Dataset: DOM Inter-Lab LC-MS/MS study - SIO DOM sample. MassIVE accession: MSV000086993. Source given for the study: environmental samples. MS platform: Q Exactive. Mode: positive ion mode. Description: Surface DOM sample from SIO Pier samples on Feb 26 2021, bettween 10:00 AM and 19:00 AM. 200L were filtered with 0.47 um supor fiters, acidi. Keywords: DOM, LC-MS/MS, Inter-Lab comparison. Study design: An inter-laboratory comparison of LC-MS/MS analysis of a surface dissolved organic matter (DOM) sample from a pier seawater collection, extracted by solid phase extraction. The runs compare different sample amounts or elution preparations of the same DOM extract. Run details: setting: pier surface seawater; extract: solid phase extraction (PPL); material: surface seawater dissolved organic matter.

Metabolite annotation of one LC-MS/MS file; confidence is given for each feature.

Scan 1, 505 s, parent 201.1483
187.1326	41	C10H19O3+
169.1221	13	C10H17O2+
151.1116	10	C10H15O+
141.1272	5	C9H17O+
133.1010	40	C10H13+
123.1166	100	C9H15+
111.0803	7	C7H11O+
109.1011	7	C8H13+
107.0854	4	C8H11+
105.0698	5	C8H9+
97.1011	3
95.0854	3
93.0698	14	C7H9+
91.0541	4
85.0648	3
83.0856	18	C6H11+
81.0700	38	C6H9+
79.0543	2
-> Composition C11H21O3+; not identified further. (p = 1.00)

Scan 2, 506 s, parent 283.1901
283.1915	60	C16H27O4+ precursor
265.1800	100	C16H25O3+
247.1691	29	C16H23O2+
237.1852	29	C15H25O2+
219.1745	14	C15H23O+
211.1482	13	C16H19+
195.1743	69	C13H23O+
145.1011	14	C11H13+
135.1167	17	C10H15+
125.0598	29	C7H9O2+
121.1011	22
113.0596	23	C6H9O2+
109.1012	21	C8H13+
107.0855	19	C8H11+
97.0648	23	C6H9O+
95.0855	29	C7H11+
93.0699	15	C7H9+
81.0700	22	C6H9+
-> Composition C16H27O4+; not identified further. (p = 1.00)

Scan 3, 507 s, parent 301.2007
283.1910	100	C16H27O4+
265.1798	84	C16H25O3+
255.1964	14	C15H27O3+
247.1693	21	C16H23O2+
237.1848	32	C15H25O2+
229.1588	9	C16H21O+
211.1477	13	C16H19+
195.1744	30	C13H23O+
145.1010	9	C11H13+
135.1168	10	C10H15+
125.0598	13	C7H9O2+
121.1010	12
113.0597	15	C6H9O2+
109.1011	11	C8H13+
107.0855	11	C8H11+
97.0648	11	C6H9O+
95.0855	14	C7H11+
81.0700	11	C6H9+
-> Ion C16H29O5+, likely [M+H]+ of C16H28O5; structure open. (p = 0.90).
Candidates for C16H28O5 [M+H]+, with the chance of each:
  3-oxohexadecanedioic acid, O=C(O)CCCCCCCCCCCCC(=O)CC(=O)O 0.13
  O=C(O)CCCCCCCCCCCC(=O)CCC(=O)O (in silico) 0.05
  something else 0.82

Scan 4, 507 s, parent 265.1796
265.1794	100	C16H25O3+ precursor
247.1694	62	C16H23O2+
247.1323	32
229.1585	23	C16H21O+
220.1694	30
219.1743	32	C15H23O+
219.1388	35	C14H19O2+
205.1218	35	C13H17O2+
159.1170	23	C12H15+
149.0961	25	C10H13O+
145.1011	24	C11H13+
121.1012	24
119.0857	23	C9H11+
109.1014	25	C8H13+
107.0854	23	C8H11+
97.0648	23	C6H9O+
95.0855	46	C7H11+
81.0701	32	C6H9+
-> Composition C16H25O3+; not identified further. (p = 0.99) May be an in-source fragment of 2.

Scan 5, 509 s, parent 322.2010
322.2029	24	C18H28NO4+ precursor
305.1743	62	C18H25O4+
305.1382	10
287.1642	100	C18H23O3+
269.1542	9	C18H21O2+
263.1637	8	C16H23O3+
259.1696	13	C17H23O2+
245.1540	9	C16H21O2+
241.1579	9	C17H21O+
227.1423	10	C16H19O+
191.1426	10	C13H19O+
187.1115	8	C13H15O+
165.0545	17	C9H9O3+
125.0963	11	C8H13O+
121.1010	7
119.0854	11	C9H11+
107.0854	18	C8H11+
83.0493	8	C5H7O+
-> Ion C18H28NO4+, likely [M+NH4]+ of C18H24O4; structure open. (p = 0.93).
Candidates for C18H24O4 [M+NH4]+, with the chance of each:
  CC1=CC(=O)C(C)(CCC(=O)O)C2C3CC4CC12CC4(C)O3 0.14
  CC(C=CC1(O)C(C)=C(C2CC2)C(=O)CC1(C)C)=CC(=O)O 0.13
  C=CCC1=C(C)C(O)(C=CC(C)=CC(=O)O)C(C)(C)CC1=O 0.06
  CC12CCC34CC3(CC(=O)O)C(=O)CCC4C1(C)CCC2=O 0.06
  something else 0.61

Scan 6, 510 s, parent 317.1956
299.1866	9
281.1747	21	C16H25O4+
171.1379	42	C10H19O2+
153.1273	67	C10H17O+
147.0651	38	C6H11O4+
135.1167	44	C10H15+
129.0546	67	C6H9O3+
111.0803	3
111.0440	100	C6H7O2+
109.1012	4	C8H13+
107.0855	10	C8H11+
101.0597	69	C5H9O2+
97.0648	9	C6H9O+
95.0855	8	C7H11+
93.0699	8	C7H9+
83.0856	3
83.0493	15	C5H7O+
81.0700	6	C6H9+
-> Ion C16H29O6+, likely [M+H]+ of C16H28O6; structure open. (p = 0.97)

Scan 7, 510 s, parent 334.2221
317.1978	12
299.1854	39	C16H27O5+
281.1745	37	C16H25O4+
171.1378	74	C10H19O2+
153.1273	70	C10H17O+
147.0650	43	C6H11O4+
135.1167	40	C10H15+
129.0545	72	C6H9O3+
111.0803	3
111.0440	100	C6H7O2+
109.1011	3
107.0855	7	C8H11+
101.0597	60	C5H9O2+
97.0648	7	C6H9O+
95.0855	6	C7H11+
93.0699	5	C7H9+
83.0492	13	C5H7O+
81.0700	5	C6H9+
-> Ion C16H32NO6+, likely [M+NH4]+ of C16H28O6; structure open. (p = 0.99).
Candidates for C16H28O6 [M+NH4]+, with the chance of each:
  O=C(O)CCCCCCCCCOC(=O)CCCCC(=O)O (in silico) 0.17
  something else 0.83

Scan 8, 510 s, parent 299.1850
281.1776	11
263.2008	8
171.1379	10	C10H19O2+
153.1274	48	C10H17O+
147.0651	22	C6H11O4+
135.1168	47	C10H15+
129.0546	55	C6H9O3+
123.0803	11
121.1012	11
111.0440	100	C6H7O2+
109.1012	15	C8H13+
107.0855	17	C8H11+
101.0597	73	C5H9O2+
97.0647	15	C6H9O+
95.0855	19	C7H11+
93.0699	14	C7H9+
83.0492	20	C5H7O+
81.0700	12	C6H9+
-> Composition C16H27O5+; not identified further. (p = 1.00) Co-elutes with 7, which gives this ion as a fragment: possibly formed in the source.

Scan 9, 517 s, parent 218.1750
201.1483	11	C11H21O3+
187.1328	42	C10H19O3+
169.1222	20	C10H17O2+
151.1117	12	C10H15O+
133.1011	7	C10H13+
123.1167	100	C9H15+
109.1011	2
95.0854	2
93.0698	1
81.0700	26	C6H9+
-> Composition C11H24NO3+; not identified further. Likely class: Fatty Acyls. (p = 1.00)

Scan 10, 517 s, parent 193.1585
193.1586	100	C13H21O+ precursor
175.1480	79	C13H19+
175.1121	17
151.1117	21	C10H15O+
149.1323	18	C11H17+
147.1168	36	C11H15+
135.1167	26	C10H15+
133.1011	37	C10H13+
129.0201	16
121.1013	17
119.0855	39	C9H11+
109.1011	22	C8H13+
109.0648	13	C7H9O+
107.0855	22	C8H11+
105.0697	20	C8H9+
95.0854	24	C7H11+
93.0698	23	C7H9+
81.0701	18	C6H9+
-> Composition C13H21O+; not identified further. (p = 1.00)

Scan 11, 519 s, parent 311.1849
311.1841	42	C17H27O5+ precursor
293.1742	28	C17H25O4+
275.1638	21	C17H23O3+
255.1226	81	C13H19O5+
237.1120	56	C13H17O4+
225.1121	51	C12H17O4+
211.0966	20	C11H15O4+
209.1166	15	C12H17O3+
193.0859	22	C11H13O3+
191.1066	19	C12H15O2+
169.0495	22	C8H9O4+
165.0910	34	C10H13O2+
163.1117	16	C11H15O+
153.0546	100	C8H9O3+
135.0440	31	C8H7O2+
121.1012	18
109.0648	24	C7H9O+
79.0544	16	C6H7+
-> Composition C17H27O5+; not identified further. (p = 0.99)

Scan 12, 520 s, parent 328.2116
311.1852	100	C17H27O5+
293.1750	22	C17H25O4+
275.1640	10	C17H23O3+
265.1797	12	C16H25O3+
255.1226	55	C13H19O5+
237.1120	26
225.1120	18	C12H17O4+
219.1017	5
211.0961	8	C11H15O4+
209.1171	11	C12H17O3+
193.0856	7
191.1065	7
169.0496	7	C8H9O4+
165.0909	11	C10H13O2+
153.0546	36	C8H9O3+
135.0440	11	C8H7O2+
109.0648	8	C7H9O+
81.0700	6	C6H9+
-> Ion C17H30NO5+, likely [M+NH4]+ of C17H26O5; structure open. (p = 0.97)

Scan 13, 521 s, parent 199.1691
199.1691	100	C12H23O2+ precursor
167.0338	9
163.1481	31	C12H19+
137.1324	5	C10H17+
135.1167	8	C10H15+
125.0960	4	C8H13O+
123.1167	26	C9H15+
121.1011	24
109.1012	7	C8H13+
107.0855	32	C8H11+
99.0804	9	C6H11O+
97.1012	5	C7H13+
95.0855	20	C7H11+
93.0699	17	C7H9+
85.0649	10	C5H9O+
83.0856	13	C6H11+
81.0700	61	C6H9+
79.0544	7	C6H7+
-> Composition C12H23O2+; not identified further. (p = 1.00)

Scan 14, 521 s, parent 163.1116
163.1117	100	C11H15O+ precursor
145.1011	8	C11H13+
135.1170	1
135.0805	1
121.1011	76
119.0855	10	C9H11+
117.0701	1
107.0855	2
105.0699	2
105.0335	2
93.0699	12	C7H9+
91.0540	1
79.0544	3
-> Composition C11H15O+; not identified further. (p = 1.00) Co-elutes with 11, which gives this ion as a fragment: possibly formed in the source.

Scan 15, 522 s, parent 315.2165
297.2105	24
279.1954	34	C17H27O3+
261.1853	34	C17H25O2+
251.2005	100	C16H27O2+
233.1900	62	C16H25O+
215.1794	68	C16H23+
151.1118	30	C10H15O+
149.1326	20	C11H17+
137.0960	22	C9H13O+
135.1169	41	C10H15+
133.1011	27	C10H13+
123.1168	38	C9H15+
121.1012	26
119.0856	21	C9H11+
109.1012	74	C8H13+
107.0855	27	C8H11+
95.0855	76	C7H11+
81.0700	85	C6H9+
-> Ion C17H31O5+, likely [M+H]+ of C17H30O5; structure open. Likely class: Fatty Acyls. (p = 0.91)

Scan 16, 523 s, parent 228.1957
228.1958	25	C13H26NO2+ precursor
185.1027	1
175.1482	2
130.1590	100	C8H20N+
121.1011	1
109.1012	1
99.0440	39	C5H7O2+
95.0855	2
-> Ion C13H26NO2+, likely [M+H]+ of C13H25NO2; structure open. (p = 0.90).
Candidates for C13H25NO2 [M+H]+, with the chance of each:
  N-octyl-4-oxopentanamide, CCCCCCCCNC(=O)CCC(C)=O 0.35
  something else 0.65

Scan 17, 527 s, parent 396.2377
396.2378	25	C21H34NO6+ precursor
378.2274	34	C21H32NO5+
361.2007	16	C21H29O5+
214.1440	10	C11H20NO3+
179.1429	32	C12H19O+
165.0910	100	C10H13O2+
163.1114	11	C11H15O+
139.1117	40	C9H15O+
137.0961	21	C9H13O+
123.0805	19
121.1011	35
119.0856	10	C9H11+
115.0753	12	C6H11O2+
107.0855	17	C8H11+
95.0856	35	C7H11+
95.0491	46	C6H7O+
93.0699	17	C7H9+
83.0493	78	C5H7O+
-> Composition C21H34NO6+; not identified further. (p = 1.00)

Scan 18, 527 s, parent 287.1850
255.1590	100	C14H23O4+
237.1484	68	C14H21O3+
219.1381	9	C14H19O2+
215.1638	13	C12H23O3+
209.1533	20	C13H21O2+
201.1275	9	C14H17O+
191.1430	8	C13H19O+
181.1585	37	C12H21O+
175.0751	8
173.1324	10	C13H17+
163.1480	11	C12H19+
121.1011	13
111.0440	29	C6H7O2+
109.1012	13	C8H13+
107.0856	9	C8H11+
95.0855	20	C7H11+
93.0699	9	C7H9+
81.0700	16	C6H9+
-> Ion C15H27O5+, likely [M+H]+ of C15H26O5; structure open. (p = 0.98).
Candidates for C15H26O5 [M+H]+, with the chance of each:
  COC(=O)CCC(=O)CCCCCCCCCC(=O)O (in silico) 0.06
  4-oxopentadecanedioic acid, O=C(O)CCCCCCCCCCC(=O)CCC(=O)O 0.04
  something else 0.90

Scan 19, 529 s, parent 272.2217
254.2111	100	C15H28NO2+
236.2006	13	C15H26NO+
226.2163	4	C14H28NO+
218.1901	3
209.1898	4
208.2058	20	C14H26N+
191.1792	8	C14H23+
166.1588	4
152.1432	7	C10H18N+
138.1275	5	C9H16N+
135.1166	6	C10H15+
124.1120	3
121.1011	6
109.1011	8	C8H13+
97.1011	3
95.0854	10	C7H11+
83.0855	4
81.0699	6	C6H9+
-> Ion C15H30NO3+, likely [M+H]+ of C15H29NO3; structure open. (p = 0.98).
Candidates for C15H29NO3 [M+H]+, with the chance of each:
  15-amino-15-oxopentadecanoic acid, NC(=O)CCCCCCCCCCCCCC(=O)O (in silico) 0.16
  something else 0.84

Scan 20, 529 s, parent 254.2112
254.2113	100	C15H28NO2+ precursor
236.2006	17	C15H26NO+
226.2163	7	C14H28NO+
209.1900	7	C14H25O+
208.2059	39	C14H26N+
191.1793	12	C14H23+
166.1590	9	C11H20N+
152.1433	14	C10H18N+
138.1277	11	C9H16N+
135.1167	13	C10H15+
124.1121	7	C8H14N+
121.1011	14
109.1011	19	C8H13+
97.1012	7	C7H13+
95.0855	23	C7H11+
93.0699	7	C7H9+
83.0856	9	C6H11+
81.0700	14	C6H9+
-> Composition C15H28NO2+; not identified further. (p = 0.99) May be an in-source fragment of 19.

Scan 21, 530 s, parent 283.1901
283.1919	53	C16H27O4+ precursor
265.1796	89	C16H25O3+
247.1692	28	C16H23O2+
237.1848	51	C15H25O2+
229.1589	19	C16H21O+
219.1741	20	C15H23O+
209.1900	31	C14H25O+
201.1636	18	C15H21+
145.1010	15	C11H13+
135.1168	17	C10H15+
121.1011	25
111.0440	100	C6H7O2+
109.1012	23	C8H13+
107.0855	22	C8H11+
95.0854	36	C7H11+
93.0699	19	C7H9+
83.0492	17	C5H7O+
81.0700	25	C6H9+
-> Composition C16H27O4+; not identified further. (p = 1.00)

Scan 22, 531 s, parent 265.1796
265.1790	100	C16H25O3+ precursor
247.1691	67	C16H23O2+
205.1219	35	C13H17O2+
159.1166	28	C12H15+
149.0958	30	C10H13O+
147.1167	31	C11H15+
145.1011	34	C11H13+
135.1171	35	C10H15+
133.1012	35	C10H13+
121.1011	55
119.0854	31	C9H11+
111.0439	54	C6H7O2+
109.1013	48	C8H13+
107.0855	48	C8H11+
100.0757	50
95.0855	67	C7H11+
93.0699	34	C7H9+
81.0700	48	C6H9+
-> Composition C16H25O3+; not identified further. (p = 1.00) Possibly an in-source product of 21.

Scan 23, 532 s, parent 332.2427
297.2062	27	C17H29O4+
279.1948	30	C17H27O3+
261.1846	19	C17H25O2+
251.2004	100	C16H27O2+
233.1899	17	C16H25O+
215.1796	15	C16H23+
151.1117	11	C10H15O+
141.0546	17	C7H9O3+
135.1168	11	C10H15+
125.0232	20	C6H5O3+
123.1168	14	C9H15+
121.1012	14
114.0720	12
113.0596	37	C6H9O2+
111.0440	16	C6H7O2+
109.1011	24	C8H13+
95.0855	29	C7H11+
81.0701	23	C6H9+
-> Ion C17H34NO5+, likely [M+NH4]+ of C17H30O5; structure open. Likely class: Fatty Acyls. (p = 0.93)

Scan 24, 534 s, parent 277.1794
277.1798	100	C17H25O3+ precursor
259.1689	45	C17H23O2+
259.1326	33
231.1740	23	C16H23O+
217.1219	31	C14H17O2+
161.0963	22	C11H13O+
159.1172	23	C12H15+
147.1173	22	C11H15+
137.0597	73	C8H9O2+
135.1171	23	C10H15+
133.1015	22	C10H13+
123.0804	31
121.1012	36
115.0754	42	C6H11O2+
107.0856	31	C8H11+
95.0856	26	C7H11+
93.0699	23	C7H9+
81.0700	28	C6H9+
-> Composition C17H25O3+; not identified further. (p = 0.99)

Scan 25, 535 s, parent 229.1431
229.1431	100	C12H21O4+ precursor
211.1324	11
193.1223	9	C12H17O2+
175.1117	19	C12H15O+
165.1273	40	C11H17O+
157.1012	14	C12H13+
147.1168	86	C11H15+
133.1012	6	C10H13+
123.1167	18	C9H15+
121.1011	10
119.0855	14	C9H11+
109.1011	5	C8H13+
107.0855	6	C8H11+
105.0698	12	C8H9+
97.0648	5	C6H9O+
95.0855	6	C7H11+
91.0542	9	C7H7+
81.0700	19	C6H9+
-> Level 3: C12H20O4 | [M+H]+ | FA 12:2;O2 or isomer. (fatty acid)

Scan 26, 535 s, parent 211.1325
211.1318	12	C12H19O3+ precursor
183.1379	100	C11H19O2+
175.1117	16	C12H15O+
165.1273	23	C11H17O+
157.1012	15	C12H13+
147.1168	65	C11H15+
133.1012	10	C10H13+
123.1167	25	C9H15+
121.1011	15
119.0855	24	C9H11+
109.0647	9	C7H9O+
107.0854	12	C8H11+
105.0698	22	C8H9+
97.0647	10	C6H9O+
95.0855	20	C7H11+
93.0698	8	C7H9+
91.0542	15	C7H7+
81.0700	39	C6H9+
-> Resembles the [M+H]+ spectrum of FA 12:2;O2 (m/z 229.1434); the precursor differs by -H2O. That gives C12H19O3+. Treat the relationship as a lead only.

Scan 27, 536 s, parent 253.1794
253.1801	13	C15H25O3+ precursor
235.1692	100	C15H23O2+
217.1587	26	C15H21O+
207.1742	17	C14H23O+
199.1479	12	C15H19+
189.1637	18	C14H21+
175.1481	8	C13H19+
151.1117	7	C10H15O+
137.0961	12	C9H13O+
135.0804	8	C9H11O+
133.1011	10	C10H13+
123.0804	11
121.1011	8
119.0855	8	C9H11+
109.1012	11	C8H13+
107.0855	11	C8H11+
95.0855	13	C7H11+
81.0700	7	C6H9+
-> Ion C15H25O3+, likely [M+H]+ of C15H24O3; structure open. (p = 0.88)

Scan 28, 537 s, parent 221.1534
221.1536	100	C14H21O2+ precursor
203.1425	9	C14H19O+
203.1067	9
189.1274	67	C13H17O+
175.1481	8	C13H19+
165.0911	38	C10H13O2+
163.1118	57	C11H15O+
161.1330	11	C12H17+
161.0963	13	C11H13O+
147.1169	77	C11H15+
145.1016	9	C11H13+
133.1013	10	C10H13+
123.0804	27
121.1012	46
119.0855	12	C9H11+
109.1012	6	C8H13+
109.0648	6	C7H9O+
105.0700	10	C8H9+
-> Composition C14H21O2+; not identified further. (p = 1.00)

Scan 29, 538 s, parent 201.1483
187.1328	2
169.1223	10	C10H17O2+
151.1117	10	C10H15O+
141.1273	3
133.1012	12	C10H13+
123.1168	100	C9H15+
109.1014	2
107.0856	1
105.0701	1
95.0855	3
93.0699	1
91.0543	2
81.0700	56	C6H9+
79.0544	2
-> Ion C11H21O3+, likely [M+H]+ of C11H20O3; structure open. (p = 0.96)
